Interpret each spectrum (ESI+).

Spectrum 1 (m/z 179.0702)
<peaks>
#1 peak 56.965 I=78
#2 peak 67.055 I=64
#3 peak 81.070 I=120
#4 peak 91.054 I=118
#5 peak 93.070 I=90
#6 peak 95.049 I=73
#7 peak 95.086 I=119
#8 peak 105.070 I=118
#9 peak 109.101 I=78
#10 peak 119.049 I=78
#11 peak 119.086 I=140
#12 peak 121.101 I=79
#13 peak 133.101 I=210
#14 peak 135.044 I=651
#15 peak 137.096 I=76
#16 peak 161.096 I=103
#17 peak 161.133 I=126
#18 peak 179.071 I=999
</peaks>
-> The ion is C10H11O3+. (p = 0.99). RT 286 s.
Peaks:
  67.055 C5H7+ (C5H4O3 lost)
  81.070 C6H9+ (C4H2O3 lost)
  91.054 C7H7+ (C3H4O3 lost)
  93.070 C7H9+ (C3H2O3 lost)
  95.049 C6H7O+ (C4H4O2 lost)
  95.086 C7H11+ (C3O3 lost)
  105.070 C8H9+ (C2H2O3 lost)
  119.049 C8H7O+ (C2H4O2 lost)
  135.044 C8H7O2+ (C2H4O lost)
  179.071 precursor

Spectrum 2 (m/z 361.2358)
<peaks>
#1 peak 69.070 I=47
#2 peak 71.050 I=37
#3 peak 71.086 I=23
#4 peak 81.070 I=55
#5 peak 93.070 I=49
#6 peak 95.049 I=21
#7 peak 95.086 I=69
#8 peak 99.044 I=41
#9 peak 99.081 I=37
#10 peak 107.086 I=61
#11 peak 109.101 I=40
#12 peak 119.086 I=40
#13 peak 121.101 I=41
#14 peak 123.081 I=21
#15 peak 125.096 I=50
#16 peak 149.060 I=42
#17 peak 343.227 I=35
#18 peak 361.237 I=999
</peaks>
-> The ion is C22H33O4+. (p = 0.97). RT 315 s.
Peaks:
  69.070 C5H9+
  71.050 C4H7O+
  71.086 C5H11+
  81.070 C6H9+
  93.070 C7H9+
  95.049 C6H7O+
  95.086 C7H11+
  99.044 C5H7O2+
  99.081 C6H11O+
  107.086 C8H11+
  109.101 C8H13+
  119.086 C9H11+
  121.101 C9H13+
  123.081 C8H11O+
  125.096 C8H13O+
  149.060 C9H9O2+
  343.227 C22H31O3+ (H2O lost)
  361.237 precursor

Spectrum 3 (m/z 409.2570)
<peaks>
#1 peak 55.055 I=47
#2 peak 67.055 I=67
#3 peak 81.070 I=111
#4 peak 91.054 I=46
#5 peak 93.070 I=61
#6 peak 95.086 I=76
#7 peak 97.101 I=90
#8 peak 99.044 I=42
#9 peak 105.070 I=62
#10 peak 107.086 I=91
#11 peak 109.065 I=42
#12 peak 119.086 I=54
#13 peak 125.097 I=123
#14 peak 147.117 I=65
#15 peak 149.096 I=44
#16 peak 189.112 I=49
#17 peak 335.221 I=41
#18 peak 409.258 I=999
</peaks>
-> Tentative composition C23H37O6+. Another ion of the same compound would help confirm this. (p = 0.64). RT 306 s.
Peaks:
  55.055 C4H7+
  67.055 C5H7+
  81.070 C6H9+
  91.054 C7H7+
  93.070 C7H9+
  95.086 C7H11+
  97.101 C7H13+
  99.044 C5H7O2+
  105.070 C8H9+
  107.086 C8H11+
  109.065 C7H9O+
  119.086 C9H11+
  125.097 C8H13O+
  147.117 C11H15+
  149.096 C10H13O+
  189.112 C9H17O4+
  409.258 precursor

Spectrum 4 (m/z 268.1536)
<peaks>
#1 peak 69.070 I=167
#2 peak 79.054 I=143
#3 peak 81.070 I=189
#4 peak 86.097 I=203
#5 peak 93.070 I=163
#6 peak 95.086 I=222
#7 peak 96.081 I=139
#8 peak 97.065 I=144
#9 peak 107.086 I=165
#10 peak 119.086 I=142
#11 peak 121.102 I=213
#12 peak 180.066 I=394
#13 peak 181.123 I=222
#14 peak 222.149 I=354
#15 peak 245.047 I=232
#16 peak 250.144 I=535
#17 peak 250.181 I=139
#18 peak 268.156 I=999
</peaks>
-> Tentative composition C14H22NO4+. (p = 0.82). RT 283 s.
Peaks:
  69.070 C5H9+ (C9H13NO4 lost)
  79.054 C6H7+ (C8H15NO4 lost)
  81.070 C6H9+ (C8H13NO4 lost)
  86.097 C5H12N+ (C9H10O4 lost)
  93.070 C7H9+ (C7H13NO4 lost)
  95.086 C7H11+ (C7H11NO4 lost)
  96.081 C6H10N+ (C8H12O4 lost)
  97.065 C6H9O+ (C8H13NO3 lost)
  107.086 C8H11+ (C6H11NO4 lost)
  119.086 C9H11+ (C5H11NO4 lost)
  121.102 C9H13+ (C5H9NO4 lost)
  180.066 C9H10NO3+ (C5H12O lost)
  181.123 C11H17O2+ (C3H5NO2 lost)
  222.149 C13H20NO2+ (CH2O2 lost)
  250.144 C14H20NO3+ (H2O lost)
  268.156 precursor

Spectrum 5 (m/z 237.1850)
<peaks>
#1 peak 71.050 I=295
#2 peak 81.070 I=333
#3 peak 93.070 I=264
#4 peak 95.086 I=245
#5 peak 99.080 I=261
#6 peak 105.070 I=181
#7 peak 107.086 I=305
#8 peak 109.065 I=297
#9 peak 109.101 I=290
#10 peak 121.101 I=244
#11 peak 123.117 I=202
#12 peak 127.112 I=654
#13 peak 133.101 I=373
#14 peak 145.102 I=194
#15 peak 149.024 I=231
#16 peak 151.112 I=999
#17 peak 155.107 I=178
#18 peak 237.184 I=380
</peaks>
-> The ion is C15H25O2+. (p = 1.00). RT 295 s.
Peaks:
  71.050 C4H7O+ (C11H18O lost)
  81.070 C6H9+ (C9H16O2 lost)
  93.070 C7H9+ (C8H16O2 lost)
  95.086 C7H11+ (C8H14O2 lost)
  99.080 C6H11O+ (C9H14O lost)
  105.070 C8H9+ (C7H16O2 lost)
  107.086 C8H11+ (C7H14O2 lost)
  109.065 C7H9O+ (C8H16O lost)
  109.101 C8H13+ (C7H12O2 lost)
  121.101 C9H13+ (C6H12O2 lost)
  123.117 C9H15+ (C6H10O2 lost)
  127.112 C8H15O+ (C7H10O lost)
  133.101 C10H13+ (C5H12O2 lost)
  151.112 C10H15O+ (C5H10O lost)
  155.107 C9H15O2+ (C6H10 lost)
  237.184 precursor

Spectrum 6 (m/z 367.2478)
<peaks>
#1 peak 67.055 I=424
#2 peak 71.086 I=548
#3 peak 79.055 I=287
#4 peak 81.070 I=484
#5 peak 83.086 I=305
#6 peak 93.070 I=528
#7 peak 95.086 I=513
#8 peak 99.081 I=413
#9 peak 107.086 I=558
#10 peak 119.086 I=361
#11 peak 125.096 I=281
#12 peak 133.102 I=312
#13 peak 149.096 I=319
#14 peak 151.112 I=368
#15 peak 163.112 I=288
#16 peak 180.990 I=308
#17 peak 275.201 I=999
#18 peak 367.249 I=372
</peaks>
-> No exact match. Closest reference: FA 18:2;O3 ([M+H-H2O]+ 311.2217), shifted by +56.0262 (+C3H4O). Ion formula C21H35O5+. The scaffold is a hypothesis. RT 293 s.
Peaks:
  67.055 C5H7+
  79.055 C6H7+
  81.070 C6H9+
  83.086 C6H11+
  93.070 C7H9+
  95.086 C7H11+
  107.086 C8H11+
  119.086 C9H11+
  125.096 C8H13O+
  133.102 C10H13+
  149.096 C10H13O+
  151.112 C10H15O+
  163.112 C11H15O+
  275.201 C18H27O2+ (C3H8O3 lost)
  367.249 precursor

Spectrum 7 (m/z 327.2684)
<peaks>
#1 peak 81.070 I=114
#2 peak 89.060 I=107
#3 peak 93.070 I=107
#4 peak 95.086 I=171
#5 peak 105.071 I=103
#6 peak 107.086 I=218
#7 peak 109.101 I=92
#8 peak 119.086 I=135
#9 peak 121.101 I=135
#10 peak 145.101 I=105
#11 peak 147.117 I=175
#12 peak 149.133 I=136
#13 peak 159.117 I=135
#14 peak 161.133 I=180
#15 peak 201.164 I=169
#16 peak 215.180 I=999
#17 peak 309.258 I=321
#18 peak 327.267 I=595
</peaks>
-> The ion is C23H35O+. Likely class: Steroids and steroid derivatives. (p = 1.00). RT 304 s.
Peaks:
  81.070 C6H9+
  93.070 C7H9+
  95.086 C7H11+
  105.071 C8H9+
  107.086 C8H11+
  109.101 C8H13+
  119.086 C9H11+
  121.101 C9H13+
  145.101 C11H13+ (C12H22O lost)
  147.117 C11H15+ (C12H20O lost)
  149.133 C11H17+ (C12H18O lost)
  159.117 C12H15+ (C11H20O lost)
  161.133 C12H17+ (C11H18O lost)
  201.164 C15H21+ (C8H14O lost)
  215.180 C16H23+ (C7H12O lost)
  309.258 C23H33+ (H2O lost)
  327.267 precursor

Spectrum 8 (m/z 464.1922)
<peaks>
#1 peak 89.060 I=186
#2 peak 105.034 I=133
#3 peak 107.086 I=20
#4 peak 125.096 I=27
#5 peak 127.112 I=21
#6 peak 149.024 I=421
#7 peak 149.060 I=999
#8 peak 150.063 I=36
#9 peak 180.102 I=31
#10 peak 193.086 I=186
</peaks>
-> C23H30NO9+; most likely C23H26O9 as [M+NH4]+. No structure assigned. Likely class: Benzene and substituted derivatives. (p = 0.99). RT 293 s.
Peaks:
  89.060 C4H9O2+
  105.034 C7H5O+
  149.024 C8H5O3+
  149.060 C9H9O2+
  193.086 C11H13O3+
Chance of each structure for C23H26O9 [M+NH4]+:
  0.23 O=C(OCCOCCOC(=O)c1ccccc1C(=O)OCCOCCO)c1ccccc1 (in silico)
  0.77 none of these

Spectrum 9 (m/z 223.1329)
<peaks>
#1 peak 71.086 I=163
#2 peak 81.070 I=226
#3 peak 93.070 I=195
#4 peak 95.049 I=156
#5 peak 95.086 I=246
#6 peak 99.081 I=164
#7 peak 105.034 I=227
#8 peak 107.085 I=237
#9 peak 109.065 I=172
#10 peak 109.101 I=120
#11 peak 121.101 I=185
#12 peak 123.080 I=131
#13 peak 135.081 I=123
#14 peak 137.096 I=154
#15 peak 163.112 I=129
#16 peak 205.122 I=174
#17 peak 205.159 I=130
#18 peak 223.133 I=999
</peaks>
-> The ion is C13H19O3+. (p = 1.00). RT 294 s.
Peaks:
  71.086 C5H11+ (C8H8O3 lost)
  81.070 C6H9+ (C7H10O3 lost)
  93.070 C7H9+ (C6H10O3 lost)
  95.049 C6H7O+ (C7H12O2 lost)
  95.086 C7H11+ (C6H8O3 lost)
  99.081 C6H11O+ (C7H8O2 lost)
  105.034 C7H5O+ (C6H14O2 lost)
  107.085 C8H11+ (C5H8O3 lost)
  109.065 C7H9O+ (C6H10O2 lost)
  109.101 C8H13+ (C5H6O3 lost)
  121.101 C9H13+ (C4H6O3 lost)
  123.080 C8H11O+ (C5H8O2 lost)
  135.081 C9H11O+ (C4H8O2 lost)
  137.096 C9H13O+ (C4H6O2 lost)
  163.112 C11H15O+ (C2H4O2 lost)
  205.122 C13H17O2+ (H2O lost)
  223.133 precursor

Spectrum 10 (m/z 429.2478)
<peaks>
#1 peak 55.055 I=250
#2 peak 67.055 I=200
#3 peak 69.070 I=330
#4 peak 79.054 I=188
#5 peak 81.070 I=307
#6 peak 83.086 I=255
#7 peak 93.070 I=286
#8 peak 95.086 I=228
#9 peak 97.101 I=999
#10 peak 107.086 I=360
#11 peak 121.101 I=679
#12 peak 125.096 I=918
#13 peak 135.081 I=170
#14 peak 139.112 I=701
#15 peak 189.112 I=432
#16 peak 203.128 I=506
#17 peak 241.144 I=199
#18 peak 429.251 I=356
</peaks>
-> The ion is C22H37O8+. (p = 0.98). RT 293 s.
Peaks:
  55.055 C4H7+
  67.055 C5H7+
  69.070 C5H9+
  79.054 C6H7+
  81.070 C6H9+
  83.086 C6H11+
  93.070 C7H9+
  95.086 C7H11+
  97.101 C7H13+
  107.086 C8H11+
  121.101 C9H13+
  125.096 C8H13O+
  135.081 C9H11O+
  139.112 C9H15O+
  189.112 C9H17O4+
  203.128 C10H19O4+
  241.144 C13H21O4+ (C9H16O4 lost)
  429.251 precursor

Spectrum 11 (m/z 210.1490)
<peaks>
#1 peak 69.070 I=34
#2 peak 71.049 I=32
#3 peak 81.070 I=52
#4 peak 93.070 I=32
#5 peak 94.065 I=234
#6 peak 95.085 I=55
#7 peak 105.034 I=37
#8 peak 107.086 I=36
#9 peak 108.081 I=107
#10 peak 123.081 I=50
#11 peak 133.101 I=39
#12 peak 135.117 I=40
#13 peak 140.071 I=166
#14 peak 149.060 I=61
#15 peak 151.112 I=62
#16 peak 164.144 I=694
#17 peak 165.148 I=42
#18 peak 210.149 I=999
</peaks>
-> C12H20NO2+; most likely C12H19NO2 as [M+H]+. No structure assigned. (p = 0.96). RT 327 s.
Peaks:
  69.070 C5H9+ (C7H11NO2 lost)
  71.049 C4H7O+ (C8H13NO lost)
  81.070 C6H9+ (C6H11NO2 lost)
  93.070 C7H9+ (C5H11NO2 lost)
  94.065 C6H8N+ (C6H12O2 lost)
  95.085 C7H11+ (C5H9NO2 lost)
  105.034 C7H5O+ (C5H15NO lost)
  107.086 C8H11+ (C4H9NO2 lost)
  108.081 C7H10N+ (C5H10O2 lost)
  123.081 C8H11O+ (C4H9NO lost)
  133.101 C10H13+ (C2H7NO2 lost)
  135.117 C10H15+ (C2H5NO2 lost)
  140.071 C7H10NO2+ (C5H10 lost)
  151.112 C10H15O+ (C2H5NO lost)
  164.144 C11H18N+ (CH2O2 lost)
  210.149 precursor

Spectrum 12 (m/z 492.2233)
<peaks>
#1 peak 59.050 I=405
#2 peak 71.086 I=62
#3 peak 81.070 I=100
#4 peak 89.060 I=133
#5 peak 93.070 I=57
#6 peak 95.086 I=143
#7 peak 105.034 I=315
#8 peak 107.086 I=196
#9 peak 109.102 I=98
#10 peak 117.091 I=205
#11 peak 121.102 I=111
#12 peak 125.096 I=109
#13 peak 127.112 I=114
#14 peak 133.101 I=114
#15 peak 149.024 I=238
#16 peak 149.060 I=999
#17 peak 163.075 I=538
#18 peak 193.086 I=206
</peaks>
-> C25H34NO9+; most likely C25H30O9 as [M+NH4]+. No structure assigned. (p = 0.93). RT 326 s.
Peaks:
  59.050 C3H7O+
  71.086 C5H11+
  81.070 C6H9+
  89.060 C4H9O2+
  93.070 C7H9+
  95.086 C7H11+
  105.034 C7H5O+
  107.086 C8H11+
  109.102 C8H13+
  117.091 C6H13O2+
  121.102 C9H13+
  125.096 C8H13O+
  127.112 C8H15O+
  133.101 C10H13+
  149.024 C8H5O3+
  149.060 C9H9O2+
  163.075 C10H11O2+
  193.086 C11H13O3+

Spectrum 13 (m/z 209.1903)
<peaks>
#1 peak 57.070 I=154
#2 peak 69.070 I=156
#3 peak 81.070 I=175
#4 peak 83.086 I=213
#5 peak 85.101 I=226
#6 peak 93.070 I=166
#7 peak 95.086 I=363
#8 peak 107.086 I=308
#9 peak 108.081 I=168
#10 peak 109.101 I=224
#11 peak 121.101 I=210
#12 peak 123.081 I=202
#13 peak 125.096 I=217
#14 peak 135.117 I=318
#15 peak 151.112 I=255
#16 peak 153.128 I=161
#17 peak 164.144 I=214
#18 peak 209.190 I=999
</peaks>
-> The ion is C14H25O+. (p = 1.00). RT 320 s.
Peaks:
  57.070 C4H9+ (C10H16O lost)
  69.070 C5H9+ (C9H16O lost)
  81.070 C6H9+ (C8H16O lost)
  83.086 C6H11+ (C8H14O lost)
  85.101 C6H13+ (C8H12O lost)
  93.070 C7H9+ (C7H16O lost)
  95.086 C7H11+ (C7H14O lost)
  107.086 C8H11+ (C6H14O lost)
  109.101 C8H13+ (C6H12O lost)
  121.101 C9H13+ (C5H12O lost)
  123.081 C8H11O+ (C6H14 lost)
  125.096 C8H13O+ (C6H12 lost)
  135.117 C10H15+ (C4H10O lost)
  151.112 C10H15O+ (C4H10 lost)
  153.128 C10H17O+ (C4H8 lost)
  209.190 precursor

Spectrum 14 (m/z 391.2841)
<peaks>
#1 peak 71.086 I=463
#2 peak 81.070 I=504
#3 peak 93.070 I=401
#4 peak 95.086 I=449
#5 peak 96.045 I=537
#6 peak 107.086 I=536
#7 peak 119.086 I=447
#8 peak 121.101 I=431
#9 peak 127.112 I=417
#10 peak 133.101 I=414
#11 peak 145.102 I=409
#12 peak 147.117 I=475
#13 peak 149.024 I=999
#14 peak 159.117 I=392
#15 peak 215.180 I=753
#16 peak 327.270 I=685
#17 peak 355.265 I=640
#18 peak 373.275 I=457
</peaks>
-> C24H39O4+; most likely C24H38O4 as [M+H]+. No structure assigned. (p = 0.72). RT 304 s.
Peaks:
  71.086 C5H11+
  81.070 C6H9+
  93.070 C7H9+
  95.086 C7H11+
  107.086 C8H11+
  119.086 C9H11+
  121.101 C9H13+
  127.112 C8H15O+
  133.101 C10H13+
  145.102 C11H13+
  147.117 C11H15+
  149.024 C8H5O3+
  159.117 C12H15+
  215.180 C16H23+ (C8H16O4 lost)
  327.270 C23H35O+ (CH2O2 + H2O lost)
  373.275 C24H37O3+ (H2O lost)
Chance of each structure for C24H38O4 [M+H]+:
  0.07 3beta-Hydroxy-11-oxo-5beta-cholan-24-oic Acid, CC(CCC(=O)O)C1CCC2C3CCC4CC(O)CCC4(C)C3C(=O)CC12C
  0.05 7alpha-hydroxy-3-oxo-5beta-cholan-24-oate, CC(CCC(=O)O)C1CCC2C3C(O)CC4CC(=O)CCC4(C)C3CCC12C
  0.04 12alpha-hydroxy-3-oxo-5beta-cholan-24-oate, CC(CCC(=O)O)C1CCC2C3CCC4CC(=O)CCC4(C)C3CC(O)C12C
  0.84 none of these

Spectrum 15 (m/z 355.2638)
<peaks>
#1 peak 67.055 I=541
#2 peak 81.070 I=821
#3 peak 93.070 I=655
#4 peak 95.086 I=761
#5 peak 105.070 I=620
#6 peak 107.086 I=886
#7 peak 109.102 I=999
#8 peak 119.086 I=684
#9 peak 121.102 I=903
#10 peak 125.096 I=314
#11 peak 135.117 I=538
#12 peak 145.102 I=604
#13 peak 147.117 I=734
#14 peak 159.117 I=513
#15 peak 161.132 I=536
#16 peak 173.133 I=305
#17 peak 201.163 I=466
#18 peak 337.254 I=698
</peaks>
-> Tentative composition C24H35O2+. (p = 0.80) Possibly an in-source product of scan 14. RT 305 s.
Peaks:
  67.055 C5H7+
  81.070 C6H9+
  93.070 C7H9+
  95.086 C7H11+
  105.070 C8H9+
  107.086 C8H11+
  109.102 C8H13+
  119.086 C9H11+
  121.102 C9H13+
  125.096 C8H13O+
  135.117 C10H15+
  145.102 C11H13+
  147.117 C11H15+
  159.117 C12H15+ (C12H20O2 lost)
  161.132 C12H17+ (C12H18O2 lost)
  173.133 C13H17+ (C11H18O2 lost)
  201.163 C15H21+ (C9H14O2 lost)
  337.254 C24H33O+ (H2O lost)

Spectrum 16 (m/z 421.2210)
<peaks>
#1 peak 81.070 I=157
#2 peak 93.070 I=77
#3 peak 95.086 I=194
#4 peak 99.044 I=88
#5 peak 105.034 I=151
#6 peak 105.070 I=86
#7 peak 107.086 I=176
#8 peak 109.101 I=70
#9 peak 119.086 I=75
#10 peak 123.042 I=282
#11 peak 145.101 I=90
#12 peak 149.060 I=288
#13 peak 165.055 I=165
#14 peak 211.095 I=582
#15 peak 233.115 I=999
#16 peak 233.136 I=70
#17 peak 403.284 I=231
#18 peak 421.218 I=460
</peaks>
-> C21H34NaO7+; most likely C21H34O7 as [M+Na]+. No structure assigned. (p = 0.91). RT 294 s.
Peaks:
  81.070 C6H9+
  93.070 C7H9+
  95.086 C7H11+
  99.044 C5H7O2+
  105.034 C7H5O+
  105.070 C8H9+
  107.086 C8H11+
  109.101 C8H13+
  119.086 C9H11+
  123.042 C5H8NaO2+
  145.101 C11H13+
  149.060 C9H9O2+
  165.055 C9H9O3+
  211.095 C9H16NaO4+
  233.115 C12H18NaO3+ (C9H16O4 lost)
  421.218 precursor

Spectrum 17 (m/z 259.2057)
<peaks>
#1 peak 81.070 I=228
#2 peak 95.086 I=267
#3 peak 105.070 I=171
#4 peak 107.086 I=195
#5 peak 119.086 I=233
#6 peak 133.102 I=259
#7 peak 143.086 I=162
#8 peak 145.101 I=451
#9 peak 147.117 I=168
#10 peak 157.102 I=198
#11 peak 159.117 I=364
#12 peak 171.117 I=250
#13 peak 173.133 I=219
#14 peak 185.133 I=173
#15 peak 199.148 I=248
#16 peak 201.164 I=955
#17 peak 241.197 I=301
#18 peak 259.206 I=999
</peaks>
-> The ion is C18H27O+. (p = 1.00). RT 308 s.
Peaks:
  81.070 C6H9+ (C12H18O lost)
  95.086 C7H11+ (C11H16O lost)
  105.070 C8H9+ (C10H18O lost)
  107.086 C8H11+ (C10H16O lost)
  119.086 C9H11+ (C9H16O lost)
  133.102 C10H13+ (C8H14O lost)
  143.086 C11H11+ (C7H16O lost)
  145.101 C11H13+ (C7H14O lost)
  147.117 C11H15+ (C7H12O lost)
  157.102 C12H13+ (C6H14O lost)
  159.117 C12H15+ (C6H12O lost)
  171.117 C13H15+ (C5H12O lost)
  173.133 C13H17+ (C5H10O lost)
  185.133 C14H17+ (C4H10O lost)
  199.148 C15H19+ (C3H8O lost)
  201.164 C15H21+ (C3H6O lost)
  259.206 precursor

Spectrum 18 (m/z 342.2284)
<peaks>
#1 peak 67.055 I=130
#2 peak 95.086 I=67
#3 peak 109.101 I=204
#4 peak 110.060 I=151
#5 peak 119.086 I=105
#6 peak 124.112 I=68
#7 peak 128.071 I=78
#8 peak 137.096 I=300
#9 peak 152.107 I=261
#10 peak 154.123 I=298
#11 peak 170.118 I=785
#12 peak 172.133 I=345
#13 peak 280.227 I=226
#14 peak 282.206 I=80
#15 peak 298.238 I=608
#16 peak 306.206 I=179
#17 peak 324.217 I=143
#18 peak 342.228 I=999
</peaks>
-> The ion is C18H32NO5+. (p = 0.99). RT 289 s.
Peaks:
  67.055 C5H7+
  95.086 C7H11+
  109.101 C8H13+
  110.060 C6H8NO+
  119.086 C9H11+
  124.112 C8H14N+
  128.071 C6H10NO2+
  137.096 C9H13O+
  152.107 C9H14NO+ (C9H18O4 lost)
  154.123 C9H16NO+ (C9H16O4 lost)
  170.118 C9H16NO2+ (C9H16O3 lost)
  172.133 C9H18NO2+ (C9H14O3 lost)
  280.227 C17H30NO2+ (CH2O3 lost)
  282.206 C16H28NO3+ (C2H4O2 lost)
  298.238 C17H32NO3+ (CO2 lost)
  306.206 C18H28NO3+ (2 H2O lost)
  324.217 C18H30NO4+ (H2O lost)
  342.228 precursor

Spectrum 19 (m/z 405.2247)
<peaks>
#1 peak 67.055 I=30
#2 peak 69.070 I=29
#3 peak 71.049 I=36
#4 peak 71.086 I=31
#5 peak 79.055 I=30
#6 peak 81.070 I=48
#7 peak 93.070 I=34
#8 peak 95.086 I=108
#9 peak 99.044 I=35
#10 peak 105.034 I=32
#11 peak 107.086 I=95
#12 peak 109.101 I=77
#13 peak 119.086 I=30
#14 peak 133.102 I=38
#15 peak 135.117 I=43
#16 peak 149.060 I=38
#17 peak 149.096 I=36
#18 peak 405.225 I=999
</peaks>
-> The ion is C21H34NaO6+. (p = 0.91). RT 314 s.
Peaks:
  67.055 C5H7+
  69.070 C5H9+
  71.049 C4H7O+
  71.086 C5H11+
  79.055 C6H7+
  81.070 C6H9+
  93.070 C7H9+
  95.086 C7H11+
  99.044 C5H7O2+
  105.034 C7H5O+
  107.086 C8H11+
  109.101 C8H13+
  119.086 C9H11+
  133.102 C10H13+
  135.117 C10H15+
  149.060 C9H9O2+
  149.096 C10H13O+
  405.225 precursor

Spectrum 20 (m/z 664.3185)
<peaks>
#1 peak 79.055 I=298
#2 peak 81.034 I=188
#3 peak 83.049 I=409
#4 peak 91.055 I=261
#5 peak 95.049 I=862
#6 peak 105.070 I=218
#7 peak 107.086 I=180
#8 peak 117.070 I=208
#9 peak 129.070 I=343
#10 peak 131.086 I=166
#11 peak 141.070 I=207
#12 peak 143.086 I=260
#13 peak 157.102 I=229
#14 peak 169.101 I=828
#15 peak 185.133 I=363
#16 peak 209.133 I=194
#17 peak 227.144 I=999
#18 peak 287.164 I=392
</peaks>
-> C30H50NO15+; most likely C30H46O15 as [M+NH4]+. No structure assigned. (p = 0.91). RT 301 s.
Peaks:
  79.055 C6H7+
  81.034 C5H5O+
  83.049 C5H7O+
  91.055 C7H7+
  95.049 C6H7O+
  105.070 C8H9+
  107.086 C8H11+
  117.070 C9H9+
  129.070 C10H9+
  131.086 C10H11+
  141.070 C11H9+
  143.086 C11H11+
  157.102 C12H13+
  169.101 C13H13+
  185.133 C14H17+
  209.133 C16H17+
  227.144 C16H19O+
  287.164 C18H23O3+

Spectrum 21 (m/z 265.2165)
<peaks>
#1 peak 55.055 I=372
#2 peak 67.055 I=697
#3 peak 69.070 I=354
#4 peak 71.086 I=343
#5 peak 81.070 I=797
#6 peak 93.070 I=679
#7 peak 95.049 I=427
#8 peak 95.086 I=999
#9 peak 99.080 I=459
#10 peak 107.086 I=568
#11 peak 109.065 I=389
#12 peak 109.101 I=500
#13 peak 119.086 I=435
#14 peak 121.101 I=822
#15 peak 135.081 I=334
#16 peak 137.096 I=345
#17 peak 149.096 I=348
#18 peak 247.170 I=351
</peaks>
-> C17H29O2+; most likely C17H28O2 as [M+H]+. No structure assigned. (p = 0.85). RT 291 s.
Peaks:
  55.055 C4H7+
  67.055 C5H7+ (C12H22O2 lost)
  69.070 C5H9+ (C12H20O2 lost)
  71.086 C5H11+ (C12H18O2 lost)
  81.070 C6H9+ (C11H20O2 lost)
  93.070 C7H9+ (C10H20O2 lost)
  95.049 C6H7O+ (C11H22O lost)
  95.086 C7H11+ (C10H18O2 lost)
  99.080 C6H11O+ (C11H18O lost)
  107.086 C8H11+ (C9H18O2 lost)
  109.065 C7H9O+ (C10H20O lost)
  109.101 C8H13+ (C9H16O2 lost)
  119.086 C9H11+ (C8H18O2 lost)
  121.101 C9H13+ (C8H16O2 lost)
  135.081 C9H11O+ (C8H18O lost)
  137.096 C9H13O+ (C8H16O lost)
  149.096 C10H13O+ (C7H16O lost)
Chance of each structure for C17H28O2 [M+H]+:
  0.40 3,7,11-Trimethyl-2,6,10-dodecatrienyl acetate, CC(=O)OCC=C(C)CCC=C(C)CCC=C(C)C
  0.12 ethyl (2E,4E)-3,7,11-trimethyldodeca-2,4,10-trienoate, CCOC(=O)C=C(C)C=CCC(C)CCC=C(C)C
  0.48 none of these

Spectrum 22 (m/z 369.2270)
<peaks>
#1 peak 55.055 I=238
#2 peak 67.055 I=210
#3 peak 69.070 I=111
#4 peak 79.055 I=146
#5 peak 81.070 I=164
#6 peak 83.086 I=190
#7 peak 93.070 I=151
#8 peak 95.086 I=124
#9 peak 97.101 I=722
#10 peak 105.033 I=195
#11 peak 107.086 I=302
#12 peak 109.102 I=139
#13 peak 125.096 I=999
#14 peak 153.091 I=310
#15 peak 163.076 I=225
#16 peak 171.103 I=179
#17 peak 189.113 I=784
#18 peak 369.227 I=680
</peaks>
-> The ion is C20H33O6+. (p = 0.98). RT 328 s.
Peaks:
  55.055 C4H7+
  67.055 C5H7+
  69.070 C5H9+
  79.055 C6H7+
  81.070 C6H9+
  83.086 C6H11+
  93.070 C7H9+
  95.086 C7H11+
  97.101 C7H13+
  105.033 C7H5O+
  107.086 C8H11+
  109.102 C8H13+
  125.096 C8H13O+
  153.091 C9H13O2+
  163.076 C10H11O2+
  171.103 C9H15O3+ (C11H18O3 lost)
  189.113 C9H17O4+ (C11H16O2 lost)
  369.227 precursor

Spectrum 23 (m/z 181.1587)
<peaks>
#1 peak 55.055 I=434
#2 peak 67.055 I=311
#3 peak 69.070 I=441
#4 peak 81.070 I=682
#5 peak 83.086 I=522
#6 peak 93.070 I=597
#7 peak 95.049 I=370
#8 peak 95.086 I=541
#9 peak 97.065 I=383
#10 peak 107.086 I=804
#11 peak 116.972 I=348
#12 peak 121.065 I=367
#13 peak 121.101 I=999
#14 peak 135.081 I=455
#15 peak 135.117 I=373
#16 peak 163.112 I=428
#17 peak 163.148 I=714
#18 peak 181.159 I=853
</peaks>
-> The ion is C12H21O+. (p = 1.00). RT 292 s.
Peaks:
  55.055 C4H7+ (C8H14O lost)
  67.055 C5H7+ (C7H14O lost)
  69.070 C5H9+ (C7H12O lost)
  81.070 C6H9+ (C6H12O lost)
  83.086 C6H11+ (C6H10O lost)
  93.070 C7H9+ (C5H12O lost)
  95.049 C6H7O+ (C6H14 lost)
  95.086 C7H11+ (C5H10O lost)
  97.065 C6H9O+ (C6H12 lost)
  107.086 C8H11+ (C4H10O lost)
  121.101 C9H13+ (C3H8O lost)
  135.117 C10H15+ (C2H6O lost)
  163.148 C12H19+ (H2O lost)
  181.159 precursor

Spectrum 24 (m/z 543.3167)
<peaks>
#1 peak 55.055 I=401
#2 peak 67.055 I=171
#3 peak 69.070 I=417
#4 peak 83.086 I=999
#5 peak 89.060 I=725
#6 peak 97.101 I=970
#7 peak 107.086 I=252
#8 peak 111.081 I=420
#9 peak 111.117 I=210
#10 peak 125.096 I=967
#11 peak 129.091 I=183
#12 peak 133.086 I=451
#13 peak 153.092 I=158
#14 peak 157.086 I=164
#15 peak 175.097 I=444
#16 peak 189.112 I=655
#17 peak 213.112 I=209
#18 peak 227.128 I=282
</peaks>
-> Tentative composition C28H47O10+. Another ion of the same compound would help confirm this. (p = 0.87). RT 316 s.
Peaks:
  55.055 C4H7+
  67.055 C5H7+
  69.070 C5H9+
  83.086 C6H11+
  89.060 C4H9O2+
  97.101 C7H13+
  107.086 C8H11+
  111.081 C7H11O+
  111.117 C8H15+
  125.096 C8H13O+
  129.091 C7H13O2+
  133.086 C6H13O3+
  153.092 C9H13O2+
  157.086 C8H13O3+
  175.097 C8H15O4+
  189.112 C9H17O4+
  213.112 C11H17O4+
  227.128 C12H19O4+

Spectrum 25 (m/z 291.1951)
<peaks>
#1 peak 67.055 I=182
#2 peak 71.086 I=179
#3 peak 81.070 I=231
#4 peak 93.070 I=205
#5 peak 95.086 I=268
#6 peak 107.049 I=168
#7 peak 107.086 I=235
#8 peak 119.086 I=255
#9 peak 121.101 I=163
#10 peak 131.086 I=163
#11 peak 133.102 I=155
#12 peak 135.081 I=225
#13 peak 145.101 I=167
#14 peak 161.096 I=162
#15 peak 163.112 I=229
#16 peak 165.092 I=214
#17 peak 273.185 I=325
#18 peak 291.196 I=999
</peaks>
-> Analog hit: FA 18:2;O3 | [M+H-2H2O]+ | delta -2.0157 | -H2. Ion formula C18H27O3+. The scaffold is a hypothesis. RT 292 s.
Peaks:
  67.055 C5H7+
  81.070 C6H9+
  93.070 C7H9+ (C11H18O3 lost)
  95.086 C7H11+ (C11H16O3 lost)
  107.049 C7H7O+ (C11H20O2 lost)
  107.086 C8H11+ (C10H16O3 lost)
  119.086 C9H11+ (C9H16O3 lost)
  121.101 C9H13+ (C9H14O3 lost)
  131.086 C10H11+ (C8H16O3 lost)
  133.102 C10H13+ (C8H14O3 lost)
  135.081 C9H11O+ (C9H16O2 lost)
  145.101 C11H13+ (C7H14O3 lost)
  161.096 C11H13O+ (C7H14O2 lost)
  163.112 C11H15O+ (C7H12O2 lost)
  273.185 C18H25O2+ (H2O lost)
  291.196 precursor

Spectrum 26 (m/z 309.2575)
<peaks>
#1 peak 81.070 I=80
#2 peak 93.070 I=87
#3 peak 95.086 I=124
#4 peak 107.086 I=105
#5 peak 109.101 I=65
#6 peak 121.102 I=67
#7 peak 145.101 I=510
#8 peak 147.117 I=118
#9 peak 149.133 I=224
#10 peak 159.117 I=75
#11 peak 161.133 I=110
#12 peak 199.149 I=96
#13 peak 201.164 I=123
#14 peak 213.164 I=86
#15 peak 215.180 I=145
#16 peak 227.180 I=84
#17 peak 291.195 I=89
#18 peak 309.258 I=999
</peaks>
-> The ion is C23H33+. May be an in-source fragment. (p = 0.91). RT 325 s.
Peaks:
  81.070 C6H9+
  93.070 C7H9+
  95.086 C7H11+
  107.086 C8H11+
  109.101 C8H13+
  121.102 C9H13+ (C14H20 lost)
  145.101 C11H13+ (C12H20 lost)
  147.117 C11H15+ (C12H18 lost)
  149.133 C11H17+ (C12H16 lost)
  159.117 C12H15+ (C11H18 lost)
  161.133 C12H17+ (C11H16 lost)
  199.149 C15H19+ (C8H14 lost)
  201.164 C15H21+ (C8H12 lost)
  213.164 C16H21+ (C7H12 lost)
  215.180 C16H23+ (C7H10 lost)
  227.180 C17H23+ (C6H10 lost)
  309.258 precursor

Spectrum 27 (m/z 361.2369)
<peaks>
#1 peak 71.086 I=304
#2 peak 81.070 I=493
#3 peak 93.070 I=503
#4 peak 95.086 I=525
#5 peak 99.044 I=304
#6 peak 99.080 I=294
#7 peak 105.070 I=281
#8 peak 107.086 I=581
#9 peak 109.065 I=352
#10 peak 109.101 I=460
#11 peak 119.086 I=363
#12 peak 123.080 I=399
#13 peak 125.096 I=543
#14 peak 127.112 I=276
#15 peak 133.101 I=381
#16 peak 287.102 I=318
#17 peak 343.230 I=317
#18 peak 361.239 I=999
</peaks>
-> The ion is C22H33O4+. (p = 0.97). RT 284 s.
Peaks:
  71.086 C5H11+
  81.070 C6H9+
  93.070 C7H9+
  95.086 C7H11+
  99.044 C5H7O2+
  99.080 C6H11O+
  105.070 C8H9+
  107.086 C8H11+
  109.065 C7H9O+
  109.101 C8H13+
  119.086 C9H11+
  123.080 C8H11O+
  125.096 C8H13O+
  127.112 C8H15O+
  133.101 C10H13+
  361.239 precursor

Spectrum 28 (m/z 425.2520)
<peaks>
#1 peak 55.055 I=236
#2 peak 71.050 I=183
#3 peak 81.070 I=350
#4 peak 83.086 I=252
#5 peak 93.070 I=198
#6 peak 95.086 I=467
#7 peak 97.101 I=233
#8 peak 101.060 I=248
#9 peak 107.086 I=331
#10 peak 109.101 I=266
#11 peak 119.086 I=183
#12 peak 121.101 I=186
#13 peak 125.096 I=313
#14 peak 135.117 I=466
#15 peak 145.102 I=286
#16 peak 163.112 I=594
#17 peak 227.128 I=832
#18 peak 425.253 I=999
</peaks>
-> Tentative composition C23H37O7+. Another ion of the same compound would help confirm this. (p = 0.63). RT 288 s.
Peaks:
  55.055 C4H7+
  71.050 C4H7O+
  81.070 C6H9+
  83.086 C6H11+
  93.070 C7H9+
  95.086 C7H11+
  97.101 C7H13+
  101.060 C5H9O2+
  107.086 C8H11+
  109.101 C8H13+
  119.086 C9H11+
  121.101 C9H13+
  125.096 C8H13O+
  135.117 C10H15+
  145.102 C11H13+
  163.112 C11H15O+
  227.128 C12H19O4+ (C11H18O3 lost)
  425.253 precursor

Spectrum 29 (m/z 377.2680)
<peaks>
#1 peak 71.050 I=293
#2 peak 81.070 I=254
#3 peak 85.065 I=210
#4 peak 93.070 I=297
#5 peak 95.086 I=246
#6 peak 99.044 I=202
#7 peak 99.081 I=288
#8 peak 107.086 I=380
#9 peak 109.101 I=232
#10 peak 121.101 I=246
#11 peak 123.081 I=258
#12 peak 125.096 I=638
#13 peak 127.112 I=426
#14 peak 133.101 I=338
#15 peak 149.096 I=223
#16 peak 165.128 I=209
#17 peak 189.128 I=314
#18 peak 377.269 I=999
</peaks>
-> Level 4: C23H36O4 | [M+H]+. RT 293 s.
Peaks:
  71.050 C4H7O+
  81.070 C6H9+
  85.065 C5H9O+
  93.070 C7H9+
  95.086 C7H11+
  99.044 C5H7O2+
  99.081 C6H11O+
  107.086 C8H11+
  109.101 C8H13+
  121.101 C9H13+
  123.081 C8H11O+
  125.096 C8H13O+
  127.112 C8H15O+
  133.101 C10H13+
  149.096 C10H13O+
  165.128 C11H17O+
  189.128 C13H17O+ (C10H20O3 lost)
  377.269 precursor

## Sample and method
Organism: Homo sapiens
Acquired on: Q Exactive
Extract: 50% ethanol
Material: feces
Method: C18 RP-UHPLC Q Exactive positive
Swab type: S2
Data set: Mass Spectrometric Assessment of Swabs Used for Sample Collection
